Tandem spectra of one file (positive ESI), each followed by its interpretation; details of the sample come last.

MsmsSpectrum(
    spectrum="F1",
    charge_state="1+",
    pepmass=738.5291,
    msms={79.0545: (4, "C6H7+"), 81.0701: (21, "C6H9+"), 83.0858: (9, "C6H11+"), 85.1014: (4, "C6H13+"), 93.0701: (7, "C7H9+"), 95.0857: (24, "C7H11+"), 97.1015: (9, "C7H13+"), 107.0853: (6, "C8H11+"), 109.1014: (16, "C8H13+"), 111.1170: (9, "C8H15+"), 121.1014: (9, "C9H13+"), 123.1171: (10, "C9H15+"), 135.1169: (12, "C10H15+"), 137.1326: (7, "C10H17+"), 233.2276: (5, "C17H29+"), 299.2587: (46, "C18H35O3+"), 523.4727: (29, "C33H63O4+"), 549.4881: (100, "C35H65O4+")}
)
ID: Level 3: PG 32:1 | C38H73O10P | [M+NH4]+. It comes off at 6.0 min.

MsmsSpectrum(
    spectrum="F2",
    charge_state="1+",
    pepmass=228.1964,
    msms={81.0701: (37, "C6H9+"), 83.0858: (42, "C6H11+"), 93.0699: (10, "C7H9+"), 95.0856: (100, "C7H11+"), 97.0650: (9, "C6H9O+"), 97.1013: (27, "C7H13+"), 107.0859: (9, "C8H11+"), 109.1013: (66, "C8H13+"), 111.0806: (9, "C7H11O+"), 119.0856: (18, "C9H11+"), 128.9510: 8, 133.1014: (21, "C10H13+ (C3H13NO2 lost)"), 146.9611: 8, 147.1170: (12, "C11H15+ (C2H11NO2 lost)"), 151.1484: (12, "C11H19+ (C2H7NO2 lost)"), 163.9403: 21, 175.1484: (70, "C13H19+ (2 H2O + NH3 lost)"), 181.9508: 9, 186.9564: 9, 193.1589: (31, "C13H21O+ (H2O + NH3 lost)"), 211.1696: (9, "C13H23O2+ (NH3 lost)"), 228.1960: (11, "precursor")}
)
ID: The ion is C13H26NO2+. It comes off at 4.1 min.

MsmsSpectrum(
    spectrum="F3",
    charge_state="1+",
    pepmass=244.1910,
    msms={81.0701: (7, "C6H9+"), 83.0857: (7, "C6H11+"), 95.0857: (6, "C7H11+"), 97.1012: (4, "C7H13+"), 107.0856: (6, "C8H11+"), 121.1011: (5, "C9H13+"), 163.1482: (14, "C12H19+ (CH7NO3 lost)"), 173.1328: (4, "C13H17+ (H9NO3 lost)"), 180.1748: (27, "C12H22N+ (CH2O2 + H2O lost)"), 181.1589: (5, "C12H21O+ (CH5NO2 lost)"), 198.1854: (5, "C12H24NO+ (CH2O2 lost)"), 208.1695: (5, "C13H22NO+ (2 H2O lost)"), 226.1804: (100, "C13H24NO2+ (H2O lost)")}
)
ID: C13H26NO3+; most likely C13H25NO3 as [M+H]+. No structure assigned. Class: Fatty Acyls. It comes off at 3.7 min.
Chance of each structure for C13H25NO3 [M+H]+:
  13-amino-13-oxotridecanoic acid, NC(=O)CCCCCCCCCCCC(=O)O (in silico) (0.21)
  none of these (0.79)

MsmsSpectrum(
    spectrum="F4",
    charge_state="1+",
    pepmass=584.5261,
    msms={81.0700: (11, "C6H9+"), 83.0857: (9, "C6H11+"), 85.1014: (8, "C6H13+"), 95.0858: (17, "C7H11+"), 97.0649: (6, "C6H9O+"), 97.1013: (8, "C7H13+"), 109.1014: (9, "C8H13+"), 121.1012: (7, "C9H13+"), 123.1170: (8, "C9H15+"), 137.1324: (5, "C10H17+"), 267.9636: 4, 299.2583: (100, "C18H35O3+"), 325.2749: (19, "C20H37O3+"), 341.0509: 5, 433.1343: 5, 549.4832: 9}
)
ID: C35H70NO5+; most likely C35H66O5 as [M+NH4]+. No structure assigned. It comes off at 6.1 min.

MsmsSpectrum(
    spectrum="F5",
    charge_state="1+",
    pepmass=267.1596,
    msms={81.0701: (7, "C6H9+"), 93.0700: (3, "C7H9+"), 95.0856: (6, "C7H11+"), 97.0648: (4, "C6H9O+"), 105.0700: (5, "C8H9+"), 107.0858: (6, "C8H11+"), 115.1119: (4, "C7H15O+"), 116.1157: 6, 121.1014: (7, "C9H13+"), 123.1169: (15, "C9H15+"), 133.1004: (4, "C10H13+"), 137.1329: (5, "C10H17+"), 139.0395: (15, "C7H7O3+"), 147.1168: (30, "C11H15+"), 165.1279: (20, "C11H17O+"), 183.1382: (23, "C11H19O2+ (C4H4O2 lost)"), 201.1489: (12, "C11H21O3+ (C4H2O lost)"), 225.1502: 8, 231.1387: (4, "C15H19O2+ (2 H2O lost)"), 249.1494: (6, "C15H21O3+ (H2O lost)"), 250.2120: 5, 267.1598: (100, "precursor")}
)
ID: The ion is C15H23O4+. It comes off at 3.9 min.

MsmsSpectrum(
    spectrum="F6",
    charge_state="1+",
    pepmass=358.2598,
    msms={81.0702: (7, "C6H9+"), 88.0394: (11, "C3H6NO2+"), 95.0856: (11, "C7H11+"), 106.0500: (100, "C3H8NO3+"), 109.1014: (4, "C8H13+"), 121.1008: (4, "C9H13+"), 135.1171: (4, "C10H15+"), 161.1329: 4, 340.2487: (20, "C19H34NO4+ (H2O lost)")}
)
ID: Level 3: related to FA 17:1 amide of serine, with +O -CH2 (+1.9793 Da). That gives C19H35NO5 ([M+H]+). The formula is firmer than the structure. It comes off at 4.2 min.

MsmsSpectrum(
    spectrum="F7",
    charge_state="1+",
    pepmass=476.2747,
    msms={120.9663: 9, 195.0032: (9, "C3H9NaO6P+"), 299.2586: (30, "C18H35O3+"), 339.2529: (5, "C20H35O4+"), 401.2070: (29, "C18H35NaO6P+ (C3H9NO lost)"), 419.2174: (100, "C18H37NaO7P+ (C3H7N lost)"), 476.2687: 6}
)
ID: C21H44NNaO7P+; most likely C21H44NO7P as [M+Na]+. No structure assigned. It comes off at 5.0 min.
Chance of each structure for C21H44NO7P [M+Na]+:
  CCC(C)CCCCCCCCCCC(=O)OCC(O)COP(=O)(O)OCCNC (0.30)
  CCCCCCCCCCCCCCC(=O)OCC(O)COP(=O)(O)OCCNC (in silico) (0.14)
  none of these (0.56)

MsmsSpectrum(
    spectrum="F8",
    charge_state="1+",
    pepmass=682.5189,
    msms={79.0544: (12, "C6H7+"), 81.0702: (100, "C6H9+"), 83.0859: (11, "C6H11+"), 93.0702: (29, "C7H9+"), 95.0857: (64, "C7H11+"), 107.0859: (26, "C8H11+"), 109.1015: (43, "C8H13+"), 119.0854: (12, "C9H11+"), 121.1013: (39, "C9H13+"), 123.1169: (22, "C9H15+"), 133.1011: (12, "C10H13+"), 135.1166: (30, "C10H15+"), 137.1329: (12, "C10H17+"), 147.1172: (13, "C11H15+"), 149.1321: (22, "C11H17+"), 159.1172: (11, "C12H15+"), 187.0756: (27, "C12H11O2+"), 189.1643: (11, "C14H21+"), 211.1122: (10, "C15H15O+"), 239.1082: 27, 251.1068: (15, "C17H15O2+"), 265.1231: (24, "C18H17O2+")}
)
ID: C46H68NO3+; most likely C46H64O3 as [M+NH4]+. No structure assigned. It comes off at 6.0 min.

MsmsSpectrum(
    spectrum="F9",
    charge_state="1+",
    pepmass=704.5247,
    msms={81.0701: (15, "C6H9+"), 83.0858: (7, "C6H11+"), 85.1015: (4, "C6H13+"), 93.0700: (4, "C7H9+"), 95.0857: (19, "C7H11+"), 97.0649: (6, "C6H9O+"), 97.1011: (7, "C7H13+"), 107.0858: (6, "C8H11+"), 109.1013: (12, "C8H13+"), 111.1171: (6, "C8H15+"), 121.1013: (10, "C9H13+"), 123.1171: (7, "C9H15+"), 135.1172: (8, "C10H15+"), 195.0033: 6, 299.2585: (44, "C18H35O3+"), 549.4880: (100, "C35H65O4+")}
)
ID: The ion is C38H75NO8P+. It comes off at 5.7 min.

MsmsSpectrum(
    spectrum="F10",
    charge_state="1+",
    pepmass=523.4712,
    msms={81.0702: (32, "C6H9+"), 83.0858: (19, "C6H11+"), 85.1014: (14, "C6H13+"), 95.0857: (41, "C7H11+"), 97.1013: (17, "C7H13+"), 109.1013: (23, "C8H13+"), 111.1169: (11, "C8H15+"), 123.1169: (15, "C9H15+"), 125.1327: (3, "C9H17+"), 137.1326: (8, "C10H17+"), 151.1486: (4, "C11H19+"), 207.2105: (3, "C15H27+"), 225.2219: (3, "C15H29O+"), 523.4725: (100, "precursor")}
)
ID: Best ion formula, uncertain: C33H63O4+. It comes off at 5.5 min.

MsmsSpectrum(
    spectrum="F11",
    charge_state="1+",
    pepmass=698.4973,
    msms={81.0701: (14, "C6H9+"), 83.0858: (7, "C6H11+"), 85.1014: (5, "C6H13+"), 95.0857: (15, "C7H11+"), 97.1013: (8, "C7H13+"), 109.1012: (9, "C8H13+"), 111.1170: (5, "C8H15+"), 123.1167: (7, "C9H15+"), 509.4568: (100, "C32H61O4+")}
)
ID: [M+NH4]+ of PG 29:0, C35H69O10P (rule-based lipid annotation). It comes off at 5.6 min.

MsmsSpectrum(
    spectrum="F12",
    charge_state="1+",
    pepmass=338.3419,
    msms={81.0701: (28, "C6H9+"), 83.0857: (50, "C6H11+"), 85.1014: (11, "C6H13+"), 93.0700: (11, "C7H9+"), 95.0856: (33, "C7H11+"), 97.0649: (12, "C6H9O+"), 97.1013: (47, "C7H13+"), 100.0758: (16, "C5H10NO+"), 107.0856: (13, "C8H11+"), 109.1013: (21, "C8H13+"), 111.0805: (14, "C7H11O+"), 111.1169: (24, "C8H15+"), 114.0915: (17, "C6H12NO+"), 121.1012: (23, "C9H13+"), 123.1168: (12, "C9H15+"), 125.0962: (10, "C8H13O+"), 128.1071: (11, "C7H14NO+"), 135.1169: (28, "C10H15+"), 149.1326: (20, "C11H17+"), 303.3049: (34, "C22H39+ (H2O + NH3 lost)"), 321.3156: (40, "C22H41O+ (NH3 lost)"), 338.3420: (100, "precursor")}
)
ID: C22H44NO+; most likely C22H43NO as [M+H]+. No structure assigned. Class: Fatty Acyls. It comes off at 6.2 min.

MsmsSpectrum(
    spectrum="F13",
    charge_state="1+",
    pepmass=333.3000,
    msms={85.1014: (42, "C6H13+"), 89.0598: 100, 107.0704: (7, "C4H11O3+"), 133.0861: 18, 151.0966: (56, "C6H15O4+")}
)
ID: The ion is C19H41O4+. Class: Organooxygen compounds. It comes off at 5.5 min.

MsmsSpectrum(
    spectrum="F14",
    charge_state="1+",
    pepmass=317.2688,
    msms={75.0444: (5, "C3H7O2+"), 81.0701: (59, "C6H9+"), 83.0858: (36, "C6H11+"), 85.1013: (28, "C6H13+"), 95.0856: (76, "C7H11+"), 97.1014: (40, "C7H13+"), 109.1014: (47, "C8H13+"), 111.1170: (27, "C8H15+"), 123.1169: (30, "C9H15+"), 125.1328: (13, "C9H17+"), 137.1326: (19, "C10H17+"), 151.1482: (10, "C11H19+"), 207.2115: (6, "C15H27+"), 243.2318: (10, "C15H31O2+ (C3H6O2 lost)"), 299.2584: (100, "C18H35O3+ (H2O lost)")}
)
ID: The ion is C18H37O4+. It comes off at 4.9 min.

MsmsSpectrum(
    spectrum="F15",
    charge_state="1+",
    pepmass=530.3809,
    msms={84.0446: (40, "C4H6NO+"), 102.0551: (63, "C4H8NO2+"), 115.0867: (100, "C5H11N2O+"), 116.0708: (76, "C5H10NO2+"), 130.0501: (4, "C5H8NO3+"), 133.0974: (71, "C5H13N2O2+"), 136.0622: 6, 226.1183: (6, "C10H16N3O3+"), 244.1290: (5, "C10H18N3O4+"), 268.2641: (17, "C17H34NO+"), 370.2945: (6, "C21H40NO4+"), 398.2910: (11, "C22H40NO5+"), 530.3803: (56, "precursor")}
)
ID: C27H52N3O7+; most likely C27H51N3O7 as [M+H]+. No structure assigned. It comes off at 5.0 min.
Chance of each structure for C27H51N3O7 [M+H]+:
  CCCCCCCCCCCCCCC(O)CC(=O)NC(CCC(=O)O)C(=O)NC(CCCN)C(=O)O (in silico) (0.23)
  none of these (0.77)

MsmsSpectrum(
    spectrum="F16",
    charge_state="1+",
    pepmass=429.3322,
    msms={90.0551: (7, "C3H8NO2+"), 159.0769: (9, "C6H11N2O3+"), 161.0922: (12, "C6H13N2O3+"), 294.2795: (14, "C19H36NO+"), 312.2902: (100, "C19H38NO2+"), 340.2850: (63, "C20H38NO3+ (C3H7NO2 lost)")}
)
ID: C23H45N2O5+; most likely C23H44N2O5 as [M+H]+. No structure assigned. It comes off at 5.4 min.
Chance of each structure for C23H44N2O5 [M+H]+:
  CCCCCCCCCCCCCCC(O)CC(=O)NC(C)C(=O)NC(C)C(=O)O (in silico) (0.17)
  none of these (0.83)

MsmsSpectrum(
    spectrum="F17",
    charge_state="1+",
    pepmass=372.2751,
    msms={81.0701: (7, "C6H9+"), 88.0396: (12, "C3H6NO2+"), 95.0856: (10, "C7H11+"), 102.0550: 5, 106.0500: (100, "C3H8NO3+"), 109.1014: (7, "C8H13+"), 120.0657: 25, 135.1171: (6, "C10H15+"), 161.1329: (5, "C12H17+"), 336.2549: (5, "C20H34NO3+ (2 H2O lost)"), 354.2648: (26, "C20H36NO4+ (H2O lost)")}
)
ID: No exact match. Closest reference: 3-hydroxyhexadecanoyl serine, CCCCCCCCCCCCCC(O)CC(=O)NC(CO)C(=O)O ([M+H]+ 360.2744), shifted by +12.0000 (+C). So [M+H]+ of C20H37NO5. The link is tentative. It comes off at 4.4 min.

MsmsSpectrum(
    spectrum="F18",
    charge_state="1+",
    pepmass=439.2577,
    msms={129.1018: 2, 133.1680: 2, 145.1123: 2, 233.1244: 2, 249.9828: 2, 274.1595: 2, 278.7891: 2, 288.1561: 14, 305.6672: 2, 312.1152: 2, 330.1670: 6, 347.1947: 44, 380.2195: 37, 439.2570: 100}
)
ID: Unknown. It comes off at 4.0 min.

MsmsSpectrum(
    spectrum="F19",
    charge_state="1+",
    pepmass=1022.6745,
    msms={84.0446: (22, "C4H6NO+"), 86.0966: (100, "C5H12N+"), 102.0550: (15, "C4H8NO2+"), 130.0500: (9, "C5H8NO3+"), 183.1128: (9, "C9H15N2O2+"), 185.1650: (13, "C10H21N2O+"), 199.1805: (34, "C11H23N2O+"), 201.1234: (26, "C9H17N2O3+"), 213.1596: (8, "C11H21N2O2+"), 227.1755: (32, "C12H23N2O2+"), 229.1185: (16, "C10H17N2O4+"), 231.1705: (9, "C11H23N2O3+"), 240.2325: (9, "C15H30NO+"), 328.1870: 20, 342.2025: 7, 352.2486: 21, 370.2590: 26, 441.2720: 18, 465.3324: 6, 483.3426: 13, 596.4271: 7, 671.4343: 29}
)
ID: The ion is C52H92N7O13+. It comes off at 5.8 min.

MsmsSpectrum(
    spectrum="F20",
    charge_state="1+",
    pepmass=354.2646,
    msms={81.0701: (6, "C6H9+"), 88.0396: (13, "C3H6NO2+"), 95.0857: (10, "C7H11+"), 106.0500: (100, "C3H8NO3+"), 109.1012: (6, "C8H13+"), 135.1167: (5, "C10H15+"), 354.2644: (16, "precursor")}
)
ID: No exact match. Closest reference: FA 18:2 amide of serine ([M+H]+ 368.2795), shifted by -14.0157 (-CH2). So [M+H]+ of C20H35NO4. Reads as one CH2 fewer (demethylated form or lower homolog). The formula is firmer than the structure. It comes off at 4.3 min.

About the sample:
Organism or sample type: Bacillus subtilis
Instrument: Q Exactive
Title: Bacillus-Fungus interaction IV
